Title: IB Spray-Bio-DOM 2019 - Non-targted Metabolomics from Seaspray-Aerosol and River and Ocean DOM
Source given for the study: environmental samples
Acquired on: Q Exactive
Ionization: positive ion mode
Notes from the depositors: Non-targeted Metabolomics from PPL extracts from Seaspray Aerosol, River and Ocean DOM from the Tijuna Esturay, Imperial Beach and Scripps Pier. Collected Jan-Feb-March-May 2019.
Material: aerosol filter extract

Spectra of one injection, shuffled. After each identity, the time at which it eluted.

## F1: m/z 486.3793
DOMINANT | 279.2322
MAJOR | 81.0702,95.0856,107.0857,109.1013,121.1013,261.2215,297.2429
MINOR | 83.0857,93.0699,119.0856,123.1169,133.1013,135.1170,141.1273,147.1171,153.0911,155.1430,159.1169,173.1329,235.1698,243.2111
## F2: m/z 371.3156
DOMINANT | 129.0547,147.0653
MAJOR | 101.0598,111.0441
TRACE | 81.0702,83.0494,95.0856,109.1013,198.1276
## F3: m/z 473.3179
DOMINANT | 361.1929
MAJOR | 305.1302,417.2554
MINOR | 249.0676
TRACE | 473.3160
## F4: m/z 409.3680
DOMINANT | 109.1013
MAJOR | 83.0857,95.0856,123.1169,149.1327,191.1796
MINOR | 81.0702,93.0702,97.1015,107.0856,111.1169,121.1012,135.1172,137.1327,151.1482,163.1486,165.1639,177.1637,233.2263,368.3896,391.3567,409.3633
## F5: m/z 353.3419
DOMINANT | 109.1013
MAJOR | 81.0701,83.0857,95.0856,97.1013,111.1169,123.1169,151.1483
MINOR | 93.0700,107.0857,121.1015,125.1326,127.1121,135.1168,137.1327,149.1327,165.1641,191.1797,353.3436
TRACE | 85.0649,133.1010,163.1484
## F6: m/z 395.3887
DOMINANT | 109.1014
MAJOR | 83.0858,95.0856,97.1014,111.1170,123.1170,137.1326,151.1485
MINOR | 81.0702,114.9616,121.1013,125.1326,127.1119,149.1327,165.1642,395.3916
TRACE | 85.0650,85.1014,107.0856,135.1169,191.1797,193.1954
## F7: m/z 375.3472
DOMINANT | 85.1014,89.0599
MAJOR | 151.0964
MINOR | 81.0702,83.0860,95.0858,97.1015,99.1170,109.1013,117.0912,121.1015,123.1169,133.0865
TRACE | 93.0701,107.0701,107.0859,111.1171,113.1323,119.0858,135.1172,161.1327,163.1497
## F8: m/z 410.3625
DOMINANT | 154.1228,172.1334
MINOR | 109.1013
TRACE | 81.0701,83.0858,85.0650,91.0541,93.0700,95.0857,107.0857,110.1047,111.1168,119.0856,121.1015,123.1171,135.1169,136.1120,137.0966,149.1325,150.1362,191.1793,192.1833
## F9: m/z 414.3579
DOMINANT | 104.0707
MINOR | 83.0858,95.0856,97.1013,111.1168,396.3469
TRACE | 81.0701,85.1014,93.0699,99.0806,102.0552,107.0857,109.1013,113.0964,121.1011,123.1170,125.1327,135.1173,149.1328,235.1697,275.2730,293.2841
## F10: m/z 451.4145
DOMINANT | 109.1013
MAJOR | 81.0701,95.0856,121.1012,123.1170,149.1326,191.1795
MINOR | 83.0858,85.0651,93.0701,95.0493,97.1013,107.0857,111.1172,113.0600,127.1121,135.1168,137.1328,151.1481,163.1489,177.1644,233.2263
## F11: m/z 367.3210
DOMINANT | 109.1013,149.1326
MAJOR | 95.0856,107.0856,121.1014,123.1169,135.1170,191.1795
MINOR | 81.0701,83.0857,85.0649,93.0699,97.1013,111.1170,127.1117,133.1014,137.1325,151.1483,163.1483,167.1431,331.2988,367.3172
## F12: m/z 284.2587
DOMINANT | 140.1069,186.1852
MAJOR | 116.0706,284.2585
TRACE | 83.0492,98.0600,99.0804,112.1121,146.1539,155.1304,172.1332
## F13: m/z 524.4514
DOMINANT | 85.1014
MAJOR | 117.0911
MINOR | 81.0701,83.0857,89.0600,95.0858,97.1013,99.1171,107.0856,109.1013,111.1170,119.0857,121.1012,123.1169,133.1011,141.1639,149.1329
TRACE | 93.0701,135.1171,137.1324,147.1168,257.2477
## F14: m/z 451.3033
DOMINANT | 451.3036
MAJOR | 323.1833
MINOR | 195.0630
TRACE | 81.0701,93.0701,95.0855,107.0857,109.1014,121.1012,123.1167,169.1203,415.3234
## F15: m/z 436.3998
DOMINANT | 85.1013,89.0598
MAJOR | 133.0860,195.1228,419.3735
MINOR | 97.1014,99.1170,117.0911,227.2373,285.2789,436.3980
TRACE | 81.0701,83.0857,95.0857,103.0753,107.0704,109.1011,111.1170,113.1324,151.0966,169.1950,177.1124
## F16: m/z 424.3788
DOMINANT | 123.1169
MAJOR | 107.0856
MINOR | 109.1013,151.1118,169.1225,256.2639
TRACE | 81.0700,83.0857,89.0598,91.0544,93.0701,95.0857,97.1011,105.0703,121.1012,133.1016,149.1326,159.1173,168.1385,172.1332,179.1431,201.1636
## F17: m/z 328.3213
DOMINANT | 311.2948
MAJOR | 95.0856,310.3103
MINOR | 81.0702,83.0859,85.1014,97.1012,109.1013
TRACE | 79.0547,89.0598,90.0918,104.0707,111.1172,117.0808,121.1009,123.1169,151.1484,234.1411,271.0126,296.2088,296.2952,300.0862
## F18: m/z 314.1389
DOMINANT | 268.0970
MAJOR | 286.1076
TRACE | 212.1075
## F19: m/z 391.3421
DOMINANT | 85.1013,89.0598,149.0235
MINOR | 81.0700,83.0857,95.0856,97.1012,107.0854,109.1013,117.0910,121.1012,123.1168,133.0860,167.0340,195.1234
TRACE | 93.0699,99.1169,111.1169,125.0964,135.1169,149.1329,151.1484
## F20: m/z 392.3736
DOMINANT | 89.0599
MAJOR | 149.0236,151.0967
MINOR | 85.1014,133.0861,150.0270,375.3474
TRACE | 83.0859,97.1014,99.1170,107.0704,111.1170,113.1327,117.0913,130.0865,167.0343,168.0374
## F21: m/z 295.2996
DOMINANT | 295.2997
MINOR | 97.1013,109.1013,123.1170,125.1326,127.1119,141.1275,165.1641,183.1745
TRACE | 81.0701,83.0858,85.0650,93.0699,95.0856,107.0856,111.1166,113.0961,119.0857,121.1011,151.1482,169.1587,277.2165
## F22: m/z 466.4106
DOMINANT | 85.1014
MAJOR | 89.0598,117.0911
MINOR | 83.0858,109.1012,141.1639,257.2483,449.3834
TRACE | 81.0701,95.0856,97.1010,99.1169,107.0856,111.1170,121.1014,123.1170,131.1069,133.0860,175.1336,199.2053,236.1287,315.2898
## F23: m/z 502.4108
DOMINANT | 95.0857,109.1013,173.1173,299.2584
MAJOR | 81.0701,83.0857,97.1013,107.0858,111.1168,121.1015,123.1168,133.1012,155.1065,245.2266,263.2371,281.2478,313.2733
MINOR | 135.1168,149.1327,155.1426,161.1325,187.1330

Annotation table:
F1 (486.3793): Best ion formula, uncertain: C27H52NO6+. RT = 11.0 min.
Fragment ions: 81.0702 C6H9+ | 83.0857 C6H11+ | 93.0699 C7H9+ | 95.0856 C7H11+ | 107.0857 C8H11+ | 109.1013 C8H13+ | 119.0856 C9H11+ | 123.1169 C9H15+ | 133.1013 C10H13+ | 135.1170 C10H15+ | 141.1273 C9H17O+ | 147.1171 C11H15+ | 153.0911 C9H13O2+ | 155.1430 C10H19O+ | 159.1169 C12H15+ | 173.1329 C13H17+ | 235.1698 C15H23O2+ | 243.2111 C18H27+ | 261.2215 C18H29O+ | 279.2322 C18H31O2+ | 297.2429 C18H33O3+ (C9H19NO3 lost)
F2 (371.3156): Tentative: Di(2-ethylhexyl) adipate (C22H42O4, [M+H]+), CCCCC(CC)COC(=O)CCCCC(=O)OCC(CC)CCCC, or a close isomer. RT = 11.9 min.
Fragment ions: 101.0598 C5H9O2+ | 111.0441 C6H7O2+ | 129.0547 C6H9O3+ | 147.0653 C6H11O4+
F3 (473.3179): C29H46O3P+; most likely C29H45O3P as [M+H]+. No structure assigned. RT = 11.9 min.
Fragment ions: 249.0676 C13H14O3P+ | 305.1302 C17H22O3P+ (C12H24 lost) | 361.1929 C21H30O3P+ (C8H16 lost) | 417.2554 C25H38O3P+ (C4H8 lost) | 473.3160 C29H46O3P+ (precursor)
Possible structures for C29H45O3P [M+H]+ (probability): CC(C)(C)c1ccc(OP(C)(=O)Oc2ccc(C(C)(C)C)cc2C(C)(C)C)c(C(C)(C)C)c1, p=25% | bis(2,4-ditert-butylphenyl) methyl phosphite, COP(Oc1ccc(C(C)(C)C)cc1C(C)(C)C)Oc1ccc(C(C)(C)C)cc1C(C)(C)C, p=14% | Cc1cc(C(C)(C)C)c(OP(O)Oc2ccc(C(C)(C)C)cc2C(C)(C)C)c(C(C)(C)C)c1, p=11% | not listed, p=50%
F4 (409.3680): The ion is C26H49O3+. RT = 11.5 min.
Fragment ions: 81.0702 C6H9+ | 83.0857 C6H11+ | 93.0702 C7H9+ | 95.0856 C7H11+ | 97.1015 C7H13+ | 107.0856 C8H11+ | 109.1013 C8H13+ | 111.1169 C8H15+ | 123.1169 C9H15+ | 135.1172 C10H15+ | 137.1327 C10H17+ | 149.1327 C11H17+ | 151.1482 C11H19+ | 163.1486 C12H19+ | 165.1639 C12H21+ | 177.1637 C13H21+ | 191.1796 C14H23+ | 233.2263 C17H29+ (C9H20O3 lost) | 391.3567 C26H47O2+ (H2O lost) | 409.3633 C26H49O3+ (precursor)
F5 (353.3419): C23H45O2+; most likely C23H44O2 as [M+H]+. No structure assigned. RT = 11.4 min.
Fragment ions: 81.0701 C6H9+ | 83.0857 C6H11+ | 85.0649 C5H9O+ | 93.0700 C7H9+ | 95.0856 C7H11+ | 97.1013 C7H13+ | 107.0857 C8H11+ | 109.1013 C8H13+ | 111.1169 C8H15+ | 123.1169 C9H15+ | 125.1326 C9H17+ | 127.1121 C8H15O+ | 133.1010 C10H13+ | 135.1168 C10H15+ | 137.1327 C10H17+ | 149.1327 C11H17+ | 151.1483 C11H19+ | 163.1484 C12H19+ (C11H26O2 lost) | 165.1641 C12H21+ (C11H24O2 lost) | 191.1797 C14H23+ (C9H22O2 lost) | 353.3436 C23H45O2+ (precursor)
F6 (395.3887): The ion is C26H51O2+. RT = 12.0 min.
Fragment ions: 81.0702 C6H9+ | 83.0858 C6H11+ | 85.0650 C5H9O+ | 85.1014 C6H13+ | 95.0856 C7H11+ | 97.1014 C7H13+ | 107.0856 C8H11+ | 109.1014 C8H13+ | 111.1170 C8H15+ | 123.1170 C9H15+ | 125.1326 C9H17+ | 127.1119 C8H15O+ | 135.1169 C10H15+ | 137.1326 C10H17+ | 149.1327 C11H17+ | 151.1485 C11H19+ | 165.1642 C12H21+ | 191.1797 C14H23+ | 193.1954 C14H25+ | 395.3916 C26H51O2+ (precursor)
F7 (375.3472): C22H47O4+; most likely C22H46O4 as [M+H]+. No structure assigned. RT = 12.0 min.
Fragment ions: 81.0702 C6H9+ | 83.0860 C6H11+ | 85.1014 C6H13+ | 93.0701 C7H9+ | 95.0858 C7H11+ | 97.1015 C7H13+ | 99.1170 C7H15+ | 107.0701 C4H11O3+ | 107.0859 C8H11+ | 109.1013 C8H13+ | 111.1171 C8H15+ | 113.1323 C8H17+ | 117.0912 C6H13O2+ | 119.0858 C9H11+ | 123.1169 C9H15+ | 135.1172 C10H15+ | 151.0964 C6H15O4+ | 161.1327 C12H17+
Possible structures for C22H46O4 [M+H]+ (probability): 2-[2-(2-hexadecoxyethoxy)ethoxy]ethanol, CCCCCCCCCCCCCCCCOCCOCCOCCO, p=46% | not listed, p=54%
F8 (410.3625): Level 3: related to the [M+H]+ ion of GABA-C16:0, CCCCCCCCCCCCCCCC(=O)NCCCC(=O)O, with +C5H8 (+68.0626 Da). (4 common, 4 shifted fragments) Ion C25H48NO3+, neutral C25H47NO3. The formula is firmer than the structure. RT = 11.4 min.
Fragment ions: 81.0701 C6H9+ | 83.0858 C6H11+ | 95.0857 C7H11+ | 109.1013 C8H13+ | 123.1171 C9H15+ | 149.1325 C11H17+ | 154.1228 C9H16NO+ | 172.1334 C9H18NO2+ | 191.1793 C14H23+
F9 (414.3579): The ion is C24H48NO4+. Class: Carboxylic acids and derivatives. RT = 11.2 min.
Fragment ions: 81.0701 C6H9+ | 83.0858 C6H11+ | 85.1014 C6H13+ | 95.0856 C7H11+ | 97.1013 C7H13+ | 102.0552 C4H8NO2+ | 104.0707 C4H10NO2+ | 107.0857 C8H11+ | 109.1013 C8H13+ | 111.1168 C8H15+ | 123.1170 C9H15+ | 125.1327 C9H17+ | 135.1173 C10H15+ | 293.2841 C20H37O+ (C4H11NO3 lost) | 396.3469 C24H46NO3+ (H2O lost)
F10 (451.4145): Best ion formula, uncertain: C29H55O3+. RT = 12.0 min.
Fragment ions: 81.0701 C6H9+ | 83.0858 C6H11+ | 85.0651 C5H9O+ | 93.0701 C7H9+ | 95.0493 C6H7O+ | 95.0856 C7H11+ | 97.1013 C7H13+ | 107.0857 C8H11+ | 109.1013 C8H13+ | 111.1172 C8H15+ | 113.0600 C6H9O2+ | 123.1170 C9H15+ | 127.1121 C8H15O+ | 135.1168 C10H15+ | 137.1328 C10H17+ | 149.1326 C11H17+ | 151.1481 C11H19+ | 163.1489 C12H19+ | 177.1644 C13H21+ | 191.1795 C14H23+ | 233.2263 C17H29+
F11 (367.3210): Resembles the [M+H]+ spectrum of FA 20:2 (m/z 309.2788); the precursor differs by +C3H6O. (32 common, 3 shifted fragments) Formula C23H42O3, [M+H]+. The scaffold is a hypothesis. RT = 11.1 min.
Fragment ions: 81.0701 C6H9+ | 83.0857 C6H11+ | 85.0649 C5H9O+ | 93.0699 C7H9+ | 95.0856 C7H11+ | 97.1013 C7H13+ | 107.0856 C8H11+ | 109.1013 C8H13+ | 111.1170 C8H15+ | 123.1169 C9H15+ | 133.1014 C10H13+ | 135.1170 C10H15+ | 137.1325 C10H17+ | 149.1326 C11H17+ | 151.1483 C11H19+ | 163.1483 C12H19+ | 167.1431 C11H19O+ | 191.1795 C14H23+ (C9H20O3 lost) | 331.2988 C23H39O+ (2 H2O lost) | 367.3172 C23H43O3+ (precursor)
F12 (284.2587): C17H34NO2+; most likely C17H33NO2 as [M+H]+. No structure assigned. RT = 11.5 min.
Fragment ions: 83.0492 C5H7O+ | 112.1121 C7H14N+ (C10H20O2 lost) | 116.0706 C5H10NO2+ (C12H24 lost) | 140.1069 C8H14NO+ (C9H20O lost) | 172.1332 C9H18NO2+ (C8H16 lost) | 186.1852 C11H24NO+ (C6H10O lost) | 284.2585 C17H34NO2+ (precursor)
Possible structures for C17H33NO2 [M+H]+ (probability): 2,2,6,6-tetramethyl-1-octoxypiperidin-4-one, CCCCCCCCON1C(C)(C)CC(=O)CC1(C)C, p=45% | 2,2,6,6-tetramethyl-1-octan-2-yloxypiperidin-4-one, CCCCCCC(C)ON1C(C)(C)CC(=O)CC1(C)C, p=3% | not listed, p=52%
F13 (524.4514): C28H62NO7+; most likely C28H58O7 as [M+NH4]+. No structure assigned. RT = 11.8 min.
Fragment ions: 81.0701 C6H9+ | 83.0857 C6H11+ | 85.1014 C6H13+ | 93.0701 C7H9+ | 95.0858 C7H11+ | 97.1013 C7H13+ | 99.1171 C7H15+ | 107.0856 C8H11+ | 109.1013 C8H13+ | 111.1170 C8H15+ | 117.0911 C6H13O2+ | 119.0857 C9H11+ | 123.1169 C9H15+ | 133.1011 C10H13+ | 135.1171 C10H15+ | 137.1324 C10H17+ | 141.1639 C10H21+ | 147.1168 C11H15+ | 149.1329 C11H17+ | 257.2477 C16H33O2+
Possible structures for C28H58O7 [M+NH4]+ (probability): CCCCCCCCCCOCC(C)OCC(C)OCC(C)OCC(C)OCC(C)OCC(C)O (in silico), p=15% | not listed, p=85%
F14 (451.3033): C24H44NaO6+; most likely C24H44O6 as [M+Na]+. No structure assigned. RT = 11.1 min.
Fragment ions: 95.0855 C7H11+ | 109.1014 C8H13+ | 195.0630 C8H12NaO4+ | 323.1833 C16H28NaO5+ (C8H16O lost) | 451.3036 C24H44NaO6+ (precursor)
F15 (436.3998): C24H54NO5+; most likely C24H50O5 as [M+NH4]+. No structure assigned. RT = 11.9 min.
Fragment ions: 83.0857 C6H11+ | 85.1013 C6H13+ | 95.0857 C7H11+ | 97.1014 C7H13+ | 99.1170 C7H15+ | 107.0704 C4H11O3+ | 109.1011 C8H13+ | 111.1170 C8H15+ | 113.1324 C8H17+ | 117.0911 C6H13O2+ | 151.0966 C6H15O4+ | 169.1950 C12H25+ | 195.1228 C8H19O5+ | 227.2373 C15H31O+ | 419.3735 C24H51O5+ (NH3 lost) | 436.3980 C24H54NO5+ (precursor)
Possible structures for C24H50O5 [M+NH4]+ (probability): 2-[2-[2-(2-hexadecoxyethoxy)ethoxy]ethoxy]ethanol, CCCCCCCCCCCCCCCCOCCOCCOCCOCCO, p=43% | CCCCCCCCCCCCOCC(C)OCC(C)OCC(C)OCC(C)O, p=8% | CCCCCCCCCCCCCCCOCC(C)OCCOCCOCCO (in silico), p=3% | not listed, p=46%
F16 (424.3788): C26H50NO3+; most likely C26H49NO3 as [M+H]+. No structure assigned. RT = 11.4 min.
Fragment ions: 81.0700 C6H9+ | 93.0701 C7H9+ | 95.0857 C7H11+ | 107.0856 C8H11+ | 109.1013 C8H13+ | 123.1169 C9H15+ | 133.1016 C10H13+ | 151.1118 C10H15O+ | 169.1225 C10H17O2+ | 201.1636 C15H21+ | 256.2639 C16H34NO+ (C10H16O2 lost)
F17 (328.3213): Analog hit: Heptadecanoyl Ethanolamide | CCCCCCCCCCCCCCCCC(=O)NCCO | [M+H]+ | delta +14.0157 | +CH2. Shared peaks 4, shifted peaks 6. So [M+H]+ of C20H41NO2. Treat the relationship as a lead only. RT = 11.5 min.
Fragment ions: 81.0702 C6H9+ | 83.0859 C6H11+ | 85.1014 C6H13+ | 95.0856 C7H11+ | 97.1012 C7H13+ | 109.1013 C8H13+ | 111.1172 C8H15+ | 123.1169 C9H15+ | 296.2952 C19H38NO+ (CH4O lost) | 310.3103 C20H40NO+ (H2O lost) | 311.2948 C20H39O2+ (NH3 lost)
F18 (314.1389): Coumarin 314, CCOC(=O)c1cc2cc3c4c(c2oc1=O)CCCN4CCC3 or a close isomer (C18H19NO4, [M+H]+). Class: Coumarins and derivatives. RT = 11.6 min.
Fragment ions: 268.0970 C16H14NO3+ (C2H6O lost) | 286.1076 C16H16NO4+ (C2H4 lost)
Possible structures for C18H19NO4 [M+H]+ (probability): Coumarin 314, CCOC(=O)c1cc2cc3c4c(c2oc1=O)CCCN4CCC3, p=45% | not listed, p=55%
F19 (391.3421): C22H47O5+; most likely C22H46O5 as [M+H]+. No structure assigned. Class: Organooxygen compounds. RT = 11.3 min.
Fragment ions: 81.0700 C6H9+ | 83.0857 C6H11+ | 85.1013 C6H13+ | 93.0699 C7H9+ | 95.0856 C7H11+ | 97.1012 C7H13+ | 99.1169 C7H15+ | 107.0854 C8H11+ | 109.1013 C8H13+ | 111.1169 C8H15+ | 117.0910 C6H13O2+ | 123.1168 C9H15+ | 125.0964 C8H13O+ | 135.1169 C10H15+ | 149.1329 C11H17+ | 151.1484 C11H19+ | 195.1234 C8H19O5+ (C14H28 lost)
Possible structures for C22H46O5 [M+H]+ (probability): 2-[2-[2-(2-tetradecoxyethoxy)ethoxy]ethoxy]ethanol, CCCCCCCCCCCCCCOCCOCCOCCOCCO, p=8% | CCCCCCCCCCOCC(C)OCC(C)OCC(C)OCC(C)O, p=4% | not listed, p=88%
F20 (392.3736): C22H50NO4+; most likely C22H46O4 as [M+NH4]+. No structure assigned. RT = 11.9 min.
Fragment ions: 85.1014 C6H13+ | 97.1014 C7H13+ | 107.0704 C4H11O3+ | 151.0967 C6H15O4+ | 375.3474 C22H47O4+ (NH3 lost)
Possible structures for C22H46O4 [M+NH4]+ (probability): 2-[2-(2-hexadecoxyethoxy)ethoxy]ethanol, CCCCCCCCCCCCCCCCOCCOCCOCCO, p=52% | 2-[2-[2-(2-hexyldecoxy)ethoxy]ethoxy]ethanol, CCCCCCCCC(CCCCCC)COCCOCCOCCO, p=4% | CC(C)CCCCCCCCCCCCCOCCOCCOCCO (in silico), p=3% | not listed, p=41%
F21 (295.2996): The ion is C20H39O+. RT = 12.1 min.
Fragment ions: 81.0701 C6H9+ | 83.0858 C6H11+ | 85.0650 C5H9O+ | 93.0699 C7H9+ | 95.0856 C7H11+ | 97.1013 C7H13+ (C13H26O lost) | 107.0856 C8H11+ (C12H28O lost) | 109.1013 C8H13+ (C12H26O lost) | 111.1166 C8H15+ (C12H24O lost) | 113.0961 C7H13O+ (C13H26 lost) | 123.1170 C9H15+ (C11H24O lost) | 125.1326 C9H17+ (C11H22O lost) | 127.1119 C8H15O+ (C12H24 lost) | 141.1275 C9H17O+ (C11H22 lost) | 151.1482 C11H19+ (C9H20O lost) | 165.1641 C12H21+ (C8H18O lost) | 169.1587 C11H21O+ (C9H18 lost) | 183.1745 C12H23O+ (C8H16 lost) | 295.2997 C20H39O+ (precursor)
F22 (466.4106): C25H56NO6+; most likely C25H52O6 as [M+NH4]+. No structure assigned. RT = 11.5 min.
Fragment ions: 81.0701 C6H9+ | 83.0858 C6H11+ | 85.1014 C6H13+ | 95.0856 C7H11+ | 97.1010 C7H13+ | 99.1169 C7H15+ | 107.0856 C8H11+ | 109.1012 C8H13+ | 111.1170 C8H15+ | 117.0911 C6H13O2+ | 123.1170 C9H15+ | 131.1069 C7H15O2+ | 141.1639 C10H21+ | 175.1336 C9H19O3+ | 199.2053 C13H27O+ | 449.3834 C25H53O6+ (NH3 lost)
Possible structures for C25H52O6 [M+NH4]+ (probability): CCCCCCCCCCOCC(C)OCC(C)OCC(C)OCC(C)OCC(C)O (in silico), p=19% | CCCCCCCCCCOC(C)COC(C)COC(C)COC(C)COC(C)CO, p=4% | not listed, p=77%
F23 (502.4108): C28H56NO6+; most likely C28H52O6 as [M+NH4]+. No structure assigned. RT = 11.7 min.
Fragment ions: 81.0701 C6H9+ | 83.0857 C6H11+ | 95.0857 C7H11+ | 97.1013 C7H13+ | 107.0858 C8H11+ | 109.1013 C8H13+ | 111.1168 C8H15+ | 123.1168 C9H15+ | 133.1012 C10H13+ | 135.1168 C10H15+ | 149.1327 C11H17+ | 155.1065 C9H15O2+ | 155.1426 C10H19O+ | 161.1325 C12H17+ | 173.1173 C9H17O3+ | 187.1330 C10H19O3+ | 245.2266 C18H29+ | 263.2371 C18H31O+ | 281.2478 C18H33O2+ | 299.2584 C18H35O3+ | 313.2733 C19H37O3+ (C9H19NO3 lost)
